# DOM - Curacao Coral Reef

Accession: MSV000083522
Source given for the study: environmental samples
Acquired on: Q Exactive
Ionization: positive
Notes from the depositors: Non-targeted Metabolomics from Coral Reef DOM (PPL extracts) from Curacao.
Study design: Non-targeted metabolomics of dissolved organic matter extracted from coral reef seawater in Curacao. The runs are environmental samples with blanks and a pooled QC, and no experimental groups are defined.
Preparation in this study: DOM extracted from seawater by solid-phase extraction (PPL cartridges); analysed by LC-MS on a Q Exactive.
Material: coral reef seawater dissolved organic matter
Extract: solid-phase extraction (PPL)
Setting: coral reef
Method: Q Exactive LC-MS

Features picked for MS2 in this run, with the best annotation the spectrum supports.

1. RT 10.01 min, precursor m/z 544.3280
{"ms2": {"79.0545": [82, "C6H7+"], "81.0701": [999, "C6H9+"], "93.0699": [50, "C7H9+"], "99.0805": [42, "C6H11O+"], "107.0491": 39, "107.0856": [281, "C8H11+"], "127.1118": [291, "C8H15O+"], "133.1012": [53, "C10H13+"], "135.0804": [619, "C9H11O+"], "151.1119": [170, "C10H15O+"], "173.0962": [403, "C12H13O+"], "209.1173": [908, "C12H17O3+"], "219.1015": [56, "C13H15O3+"], "457.2585": 40}}
Interpretation: Ion C31H46NO7+, likely [M+NH4]+ of C31H42O7; structure open. (p = 0.95)

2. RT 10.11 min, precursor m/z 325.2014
{"ms2": {"111.0441": [53, "C6H7O2+"], "115.0390": 28, "153.0546": [87, "C8H9O3+"], "181.0495": [51, "C9H9O4+"], "181.1222": 29, "191.1067": [56, "C12H15O2+"], "209.1173": [999, "C12H17O3+"], "219.1017": 30, "237.1123": [919, "C13H17O4+ (C5H12O lost)"], "251.1268": 27, "269.1385": [190, "C14H21O5+ (C4H8 lost)"], "293.1750": [78, "C17H25O4+ (CH4O lost)"], "325.2029": [45, "precursor"]}}
Interpretation: Best ion formula, uncertain: C18H29O5+. (p = 0.84)

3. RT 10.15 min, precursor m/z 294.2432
{"ms2": {"79.0545": [207, "C6H7+"], "81.0701": [314, "C6H9+"], "93.0700": [374, "C7H9+"], "95.0492": [228, "C6H7O+"], "95.0856": [240, "C7H11+"], "107.0856": [415, "C8H11+"], "125.0962": [224, "C8H13O+"], "133.1012": [215, "C10H13+"], "135.0805": [197, "C9H11O+"], "151.1119": [353, "C10H15O+"], "161.1327": [228, "C12H17+"], "170.1176": [936, "C9H16NO2+"], "259.2057": [370, "C18H27O+ (H2O + NH3 lost)"], "277.2165": [999, "C18H29O2+ (NH3 lost)"]}}
Interpretation: The ion is C18H32NO2+. (p = 0.98)

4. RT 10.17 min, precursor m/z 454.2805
{"ms2": {"95.0856": [382, "C7H11+"], "109.1013": [577, "C8H13+"], "137.0961": [759, "C9H13O+"], "145.1012": [490, "C11H13+"], "147.1169": [542, "C11H15+"], "163.1118": [949, "C11H15O+"], "165.1275": [853, "C11H17O+"], "171.1017": [600, "C9H15O3+"], "213.1639": [629, "C16H21+"], "231.1746": [730, "C16H23O+"], "271.2057": [999, "C19H27O+"], "289.2163": [722, "C19H29O2+"], "299.2007": 963, "317.2112": [472, "C20H29O3+"]}}
Interpretation: Ion C24H40NO7+, likely [M+NH4]+ of C24H36O7; structure open. (p = 0.99)

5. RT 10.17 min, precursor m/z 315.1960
{"ms2": {"81.0701": 26, "95.0855": 29, "107.0856": 26, "131.0857": [29, "C10H11+"], "145.0650": [31, "C10H9O+"], "147.0805": [40, "C10H11O+"], "171.0806": [39, "C12H11O+"], "187.1118": [999, "C13H15O+"], "199.1117": [91, "C14H15O+"], "213.1275": [63, "C15H17O+"], "227.1432": [64, "C16H19O+ (C4H8O2 lost)"], "269.1904": [100, "C19H25O+ (CH2O2 lost)"], "297.1854": 48, "315.1959": [640, "precursor"]}}
Interpretation: Level 2: 1,4a-dimethyl-9-oxo-7-propan-2-yl-3,4,10,10a-tetrahydro-2H-phenanthrene-1-carboxylic acid | C20H26O3 | [M+H]+ | CC(C)c1ccc2c(c1)C(=O)CC1C(C)(C(=O)O)CCCC21C

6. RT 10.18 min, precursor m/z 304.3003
{"ms2": {"91.0543": [419, "C7H7+"], "212.2373": [259, "C14H30N+ (C7H8 lost)"], "304.3000": [999, "precursor"]}}
Interpretation: The ion is C21H38N+. (p = 1.00)

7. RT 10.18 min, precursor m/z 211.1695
{"ms2": {"81.0701": [399, "C6H9+"], "83.0857": [249, "C6H11+"], "85.0649": [145, "C5H9O+"], "85.1013": [191, "C6H13+"], "95.0492": [91, "C6H7O+"], "95.0856": [368, "C7H11+"], "97.1012": [139, "C7H13+"], "109.0648": [406, "C7H9O+"], "109.1012": [578, "C8H13+"], "123.0804": [152, "C8H11O+ (C5H12O lost)"], "123.1168": [314, "C9H15+ (C4H8O2 lost)"], "127.0753": [986, "C7H11O2+ (C6H12 lost)"], "165.1638": [380, "C12H21+ (CH2O2 lost)"], "211.1693": [999, "precursor"]}}
Interpretation: Ion C13H23O2+, likely [M+H]+ of C13H22O2; structure open. (p = 0.95).
Structure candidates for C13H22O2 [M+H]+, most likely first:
2-heptyl-3,4-dimethyl-2H-furan-5-one, CCCCCCCC1OC(=O)C(C)=C1C: 0.17
5-methyl-3-(5-methylheptyl)furan-2(5H)-one, CCC(C)CCCCC1=CC(C)OC1=O: 0.04
3-nonylideneoxolan-2-one, CCCCCCCCC=C1CCOC1=O: 0.03
not listed: 0.76

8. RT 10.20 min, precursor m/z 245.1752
{"ms2": {"83.0858": [765, "C6H11+"], "93.0700": [283, "C7H9+"], "97.0650": [246, "C6H9O+"], "107.0856": [288, "C8H11+"], "111.0805": [496, "C7H11O+"], "135.1169": [974, "C10H15+"], "139.0755": 289, "153.1275": [781, "C10H17O+ (C3H8O3 lost)"], "157.0864": [286, "C8H13O3+ (C5H12O lost)"], "157.1015": [239, "C12H13+ (CH12O4 lost)"], "163.1120": [278, "C11H15O+ (C2H10O3 lost)"], "189.1124": [333, "C9H17O4+ (C4H8 lost)"], "227.1434": 282, "231.1593": [999, "C12H23O4+ (CH2 lost)"]}}
Interpretation: Ion C13H25O4+, likely [M+H]+ of C13H24O4; structure open. (p = 0.92).
Structure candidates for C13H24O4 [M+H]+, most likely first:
Dimethyl undecanedioate, COC(=O)CCCCCCCCCC(=O)OC: 0.14
12-methoxy-12-oxododecanoic acid, COC(=O)CCCCCCCCCCC(=O)O: 0.04
not listed: 0.82

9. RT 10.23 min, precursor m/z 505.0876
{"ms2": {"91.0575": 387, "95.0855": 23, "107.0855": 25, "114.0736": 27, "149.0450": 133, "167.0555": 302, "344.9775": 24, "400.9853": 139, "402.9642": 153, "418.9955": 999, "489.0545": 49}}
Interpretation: Not annotated.

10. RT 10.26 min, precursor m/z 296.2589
{"ms2": {"81.0701": [539, "C6H9+"], "93.0700": [239, "C7H9+"], "95.0856": [482, "C7H11+"], "97.1013": [374, "C7H13+"], "107.0856": [360, "C8H11+"], "109.1013": [427, "C8H13+"], "121.1012": [294, "C9H13+"], "125.0962": [529, "C8H13O+"], "127.1118": [387, "C8H15O+"], "135.1169": [329, "C10H15+"], "139.1118": [252, "C9H15O+"], "203.1278": 724, "261.2214": [263, "C18H29O+ (H2O + NH3 lost)"], "279.2320": [999, "C18H31O2+ (NH3 lost)"]}}
Interpretation: The ion is C18H34NO2+. (p = 0.97)

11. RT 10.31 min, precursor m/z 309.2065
{"ms2": {"85.0286": [931, "C4H5O2+"], "87.0442": [161, "C4H7O2+"], "115.0391": [976, "C5H7O3+"], "133.0648": [93, "C9H9O+"], "133.1013": [116, "C10H13+"], "161.0963": [144, "C11H13O+"], "165.0548": [115, "C9H9O3+"], "175.1119": [374, "C12H15O+"], "193.1225": [207, "C12H17O2+"], "203.1068": 149, "221.1175": [999, "C13H17O3+ (C5H12O lost)"], "253.1436": [197, "C14H21O4+ (C4H8 lost)"], "277.1804": [81, "C17H25O3+ (CH4O lost)"], "309.2062": [122, "precursor"]}}
Interpretation: Ion C18H29O4+, likely [M+H]+ of C18H28O4; structure open. (p = 0.87)

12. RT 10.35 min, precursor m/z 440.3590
{"ms2": {"83.0857": 29, "85.1013": [221, "C6H13+"], "87.0442": 26, "89.0598": [999, "C4H9O2+"], "117.0910": 34, "133.0860": [534, "C6H13O3+"], "141.1639": 27, "177.1122": [154, "C8H17O4+"], "195.1225": 25, "229.2164": [64, "C14H29O2+"], "239.1491": 30, "273.2426": 31, "283.1753": [183, "C12H27O7+"], "423.3319": [148, "C22H47O7+ (NH3 lost)"]}}
Interpretation: Ion C22H50NO7+, likely [M+NH4]+ of C22H46O7; structure open. Class: Organooxygen compounds. (p = 1.00).
Structure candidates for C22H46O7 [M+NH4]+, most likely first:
CCCCCCCCCCOCCOCCOCCOCCOCCOCCO: 0.45
CC(C)CCCCCCCOCCOCCOCCOCCOCCOCCO: 0.06
not listed: 0.49

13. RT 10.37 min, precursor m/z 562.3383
{"ms2": {"107.0492": [41, "C7H7O+"], "109.1013": [83, "C8H13+"], "119.0856": 24, "133.0649": 30, "135.0805": [607, "C9H11O+"], "155.1065": [53, "C9H15O2+"], "161.0963": [95, "C11H13O+"], "173.0962": [137, "C12H13O+"], "173.1174": [111, "C9H17O3+"], "187.1330": 31, "191.1068": [96, "C12H15O2+"], "209.1174": [999, "C12H17O3+"], "227.0832": 23, "377.2326": [184, "C22H33O5+"]}}
Interpretation: Ion C31H48NO8+, likely [M+NH4]+ of C31H44O8; structure open. (p = 0.99)

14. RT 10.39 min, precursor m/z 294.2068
{"ms2": {"161.0962": [324, "C11H13O+"], "165.0547": [169, "C9H9O3+"], "175.1119": [88, "C12H15O+"], "179.1067": [76, "C11H15O2+"], "203.1067": 412, "221.1174": [999, "C13H17O3+ (C4H11N lost)"], "277.1802": 31}}
Interpretation: The ion is C17H28NO3+. Class: Benzene and substituted derivatives. (p = 1.00)

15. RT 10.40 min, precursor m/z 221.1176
{"ms2": {"95.0856": [137, "C7H11+"], "105.0701": [116, "C8H9+"], "119.0857": [132, "C9H11+"], "133.1012": [152, "C10H13+ (C3H4O3 lost)"], "135.1170": [150, "C10H15+ (C3H2O3 lost)"], "137.0600": [142, "C8H9O2+ (C5H8O lost)"], "147.1171": [116, "C11H15+ (C2H2O3 lost)"], "161.0963": [507, "C11H13O+ (C2H4O2 lost)"], "161.1327": 126, "165.0550": [407, "C9H9O3+ (C4H8 lost)"], "175.1119": [152, "C12H15O+ (CH2O2 lost)"], "179.1068": [350, "C11H15O2+ (C2H2O lost)"], "203.1064": [127, "C13H15O2+ (H2O lost)"], "221.1167": [999, "precursor"]}}
Interpretation: The ion is C13H17O3+. This ion alone may not settle the call. (p = 0.98)

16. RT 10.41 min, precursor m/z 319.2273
{"ms2": {"81.0701": [39, "C6H9+"], "95.0856": [52, "C7H11+"], "107.0856": [39, "C8H11+"], "109.1013": [80, "C8H13+"], "147.1169": [75, "C11H15+"], "149.0962": [64, "C10H13O+"], "165.1275": [103, "C11H17O+"], "191.1431": [120, "C13H19O+"], "199.1482": [36, "C15H19+"], "217.1590": [58, "C15H21O+"], "255.2110": [204, "C19H27+ (CH2O2 + H2O lost)"], "273.2214": [138, "C19H29O+ (CH2O2 lost)"], "301.2162": [99, "C20H29O2+ (H2O lost)"], "319.2271": [999, "precursor"]}}
Interpretation: The ion is C20H31O3+. (p = 1.00)

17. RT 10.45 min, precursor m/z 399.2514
{"ms2": {"83.0857": [266, "C6H11+"], "98.9843": [167, "H4O4P+"], "101.0962": [354, "C6H13O+ from *CCOCCCC"], "125.0000": [63, "C2H6O4P+"], "143.0105": [160, "C2H8O5P+"], "199.0731": [999, "C6H16O5P+"], "243.0996": [35, "C8H20O6P+"], "296.2947": 29, "299.1621": [376, "C12H28O6P+ from *OP(=O)(OCCOCCCC)OCCOCCCC"], "381.3352": 48}}
Interpretation: Level 2: Tri(butoxyethyl)phosphate | C18H39O7P | [M+H]+ | CCCCOCCOP(=O)(OCCOCCCC)OCCOCCCC

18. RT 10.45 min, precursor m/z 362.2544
{"ms2": {"83.0493": [134, "C5H7O+"], "97.0649": [161, "C6H9O+"], "101.0598": [225, "C5H9O2+"], "111.0441": [999, "C6H7O2+"], "115.0754": [428, "C6H11O2+"], "129.0547": [456, "C6H9O3+"], "135.1169": [225, "C10H15+"], "143.0704": [583, "C7H11O3+"], "147.0652": [149, "C6H11O4+"], "153.1275": [391, "C10H17O+"], "161.0810": [586, "C7H13O4+"], "185.1537": [278, "C11H21O2+"], "281.1749": [171, "C16H25O4+ (C2H11NO2 lost)"], "331.2123": [169, "C17H31O6+ (CH5N lost)"]}}
Interpretation: Ion C18H36NO6+, likely [M+NH4]+ of C18H32O6; structure open. (p = 1.00)

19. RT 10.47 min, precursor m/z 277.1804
{"ms2": {"81.0701": [90, "C6H9+"], "93.0698": [94, "C7H9+"], "95.0855": [91, "C7H11+"], "105.0701": [101, "C8H9+"], "107.0856": [98, "C8H11+"], "121.1012": [102, "C9H13+"], "133.1011": [90, "C10H13+"], "179.1067": [103, "C11H15O2+ (C6H10O lost)"], "217.1593": [91, "C15H21O+ (C2H4O2 lost)"], "235.1694": [818, "C15H23O2+ (C2H2O lost)"], "245.1539": [161, "C16H21O2+ (CH4O lost)"], "259.1696": [94, "C17H23O2+ (H2O lost)"], "259.2057": 175, "277.1801": [999, "precursor"]}}
Interpretation: The ion is C17H25O3+. (p = 1.00)

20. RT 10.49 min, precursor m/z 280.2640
{"ms2": {"81.0701": [918, "C6H9+"], "83.0857": [555, "C6H11+"], "95.0856": [999, "C7H11+"], "97.1013": [344, "C7H13+"], "107.0856": [261, "C8H11+"], "109.1013": [789, "C8H13+"], "119.0856": [268, "C9H11+"], "121.1011": [309, "C9H13+"], "123.1169": [352, "C9H15+"], "133.1014": [351, "C10H13+"], "147.1167": [251, "C11H15+"], "245.2268": [662, "C18H29+ (H2O + NH3 lost)"], "263.2371": [583, "C18H31O+ (NH3 lost)"], "280.2643": [392, "precursor"]}}
Interpretation: The ion is C18H34NO+. (p = 0.99)

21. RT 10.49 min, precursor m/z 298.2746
{"ms2": {"81.0701": [528, "C6H9+"], "83.0857": [415, "C6H11+"], "95.0856": [353, "C7H11+"], "97.1012": [448, "C7H13+"], "107.0856": [191, "C8H11+"], "109.1012": [292, "C8H13+"], "111.1169": [250, "C8H15+"], "119.0856": [999, "C9H11+"], "123.1168": [314, "C9H15+"], "133.1013": [303, "C10H13+"], "141.1274": [550, "C9H17O+"], "245.2264": [331, "C18H29+ (2 H2O + NH3 lost)"], "263.2371": [295, "C18H31O+ (H2O + NH3 lost)"], "284.0308": 320}}
Interpretation: The ion is C18H36NO2+. (p = 1.00)

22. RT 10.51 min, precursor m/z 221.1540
{"ms2": {"95.0855": [81, "C7H11+"], "107.0856": [131, "C8H11+"], "109.1014": [67, "C8H13+"], "119.0856": [102, "C9H11+"], "133.1012": [50, "C10H13+ (C4H8O2 lost)"], "147.0804": [60, "C10H11O+ (C4H10O lost)"], "153.0911": [292, "C9H13O2+ (C5H8 lost)"], "163.1117": [44, "C11H15O+ (C3H6O lost)"], "165.0911": [345, "C10H13O2+ (C4H8 lost)"], "179.1432": [92, "C12H19O+ (C2H2O lost)"], "185.1325": [58, "C14H17+ (2 H2O lost)"], "193.1588": [367, "C13H21O+ (CO lost)"], "203.1433": [126, "C14H19O+ (H2O lost)"], "221.1539": [999, "precursor"]}}
Interpretation: Ion C14H21O2+, likely [M+H]+ of C14H20O2; structure open. (p = 0.95)

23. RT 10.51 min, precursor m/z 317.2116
{"ms2": {"81.0701": [553, "C6H9+"], "93.0700": [276, "C7H9+"], "95.0856": [697, "C7H11+"], "107.0855": [439, "C8H11+"], "109.1013": [610, "C8H13+"], "119.0857": [318, "C9H11+"], "121.1013": [390, "C9H13+"], "123.1167": [267, "C9H15+"], "133.1012": [300, "C10H13+"], "145.1013": [309, "C11H13+"], "147.1171": [257, "C11H15+"], "271.2058": [328, "C19H27O+ (CH2O2 lost)"], "299.2010": [687, "C20H27O2+ (H2O lost)"], "317.2072": 999}}
Interpretation: The ion is C20H29O3+. (p = 1.00)

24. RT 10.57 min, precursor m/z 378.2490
{"ms2": {"111.0076": [37, "C5H3O3+"], "129.0182": [999, "C5H5O4+"], "139.0025": 48, "157.0132": [69, "C6H5O5+"], "185.0808": [788, "C9H13O4+"], "259.1541": [153, "C13H23O5+"]}}
Interpretation: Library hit: Tributyl citrate; C18H32O7; [M+NH4]+; C(C(=O)OCCCC)C(O)(CC(=O)OCCCC)C(=O)OCCCC.

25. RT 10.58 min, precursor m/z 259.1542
{"ms2": {"81.0701": 31, "95.0857": [47, "C7H11+"], "101.0599": 35, "129.0183": [999, "C5H5O4+"], "143.0858": [43, "C11H11+"], "145.1015": 34, "157.1011": [50, "C12H13+"], "171.1169": 35, "185.0811": [108, "C9H13O4+ (C4H10O lost)"], "185.1328": 39, "199.1486": 55, "213.1643": 38, "241.1588": 65, "241.1953": 34}}
Interpretation: Ion C13H23O5+, likely [M+H]+ of C13H22O5; structure open. (p = 0.92).
Structure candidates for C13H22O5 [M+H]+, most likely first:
dibutyl 2-acetylpropanedioate, CCCCOC(=O)C(C(C)=O)C(=O)OCCCC: 0.13
dibutyl 3-oxopentanedioate, CCCCOC(=O)CC(=O)CC(=O)OCCCC: 0.04
not listed: 0.83

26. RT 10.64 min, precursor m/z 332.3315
{"ms2": {"91.0543": [409, "C7H7+"], "119.0856": [70, "C9H11+"], "212.2374": 11, "240.2686": [248, "C16H34N+ (C7H8 lost)"], "332.3313": [999, "precursor"]}}
Interpretation: The ion is C23H42N+. Class: Benzene and substituted derivatives. (p = 1.00)

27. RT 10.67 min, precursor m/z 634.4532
{"ms2": {"85.1013": [215, "C6H13+ from *CCCCCC"], "87.0442": [195, "C4H7O2+"], "89.0598": [999, "C4H9O2+ from *CCOCCO"], "121.0649": [208, "C8H9O+"], "131.0703": [69, "C6H11O3+"], "133.0860": [759, "C6H13O3+ from *CCOCCOCCO"], "135.0806": [70, "C9H11O+"], "147.0807": [106, "C10H11O+"], "149.0959": [73, "C10H13O+"], "165.0911": [147, "C10H13O2+"], "177.1125": [206, "C8H17O4+ from *CCOCCOCCOCCO"], "247.2059": [299, "C17H27O+ from *CCOc1ccc(CCCCCCCCC)cc1"], "291.2320": [438, "C19H31O2+ from *CCOCCOc1ccc(CCCCCCCCC)cc1"], "617.4250": [98, "C33H61O10+ (NH3 lost)"]}}
Interpretation: Putatively Nonoxynol-9 (C33H60O10, [M+NH4]+): CCCCCCCCCc1ccc(OCCOCCOCCOCCOCCOCCOCCOCCOCCO)cc1

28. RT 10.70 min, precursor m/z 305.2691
{"ms2": {"85.1013": [368, "C6H13+"], "89.0598": 999, "95.0858": [152, "C7H11+"], "107.0856": [162, "C8H11+"], "109.1012": [218, "C8H13+"], "133.0859": 157, "151.0969": [318, "C6H15O4+"], "175.0578": 177, "189.0735": 264, "203.0891": 230, "217.1046": 248, "231.1200": 242, "273.1857": 148, "287.2366": 160}}
Interpretation: Ion C17H37O4+, likely [M+H]+ of C17H36O4; structure open. (p = 0.92)

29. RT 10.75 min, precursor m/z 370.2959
{"ms2": {"85.1013": [271, "C6H13+"], "89.0598": 360, "91.0543": [323, "C7H7+"], "93.0699": [108, "C7H9+"], "95.0492": [42, "C6H7O+"], "118.0862": 138, "121.0648": [812, "C8H9O+"], "133.0859": 227, "139.0754": [87, "C8H11O2+"], "147.0804": [52, "C10H11O+"], "165.0910": [610, "C10H13O2+"], "171.1380": [156, "C10H19O2+"], "209.1171": 54, "227.1279": [999, "C12H19O4+"]}}
Interpretation: The ion is C21H40NO4+. (p = 1.00)

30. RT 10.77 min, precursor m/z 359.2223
{"ms2": {"93.0700": [299, "C7H9+"], "95.0856": [287, "C7H11+"], "107.0855": [535, "C8H11+"], "119.0856": [426, "C9H11+"], "125.0598": [999, "C7H9O2+"], "135.1169": [974, "C10H15+"], "145.1013": [499, "C11H13+"], "161.1327": [604, "C12H17+"], "171.1168": [253, "C13H15+"], "173.0963": [299, "C12H13O+"], "195.1171": [262, "C15H15+"], "197.1326": [252, "C15H17+"], "281.1901": [260, "C20H25O+ (C2H6O3 lost)"], "299.2007": [723, "C20H27O2+ (C2H4O2 lost)"]}}
Interpretation: The ion is C22H31O4+. (p = 1.00)
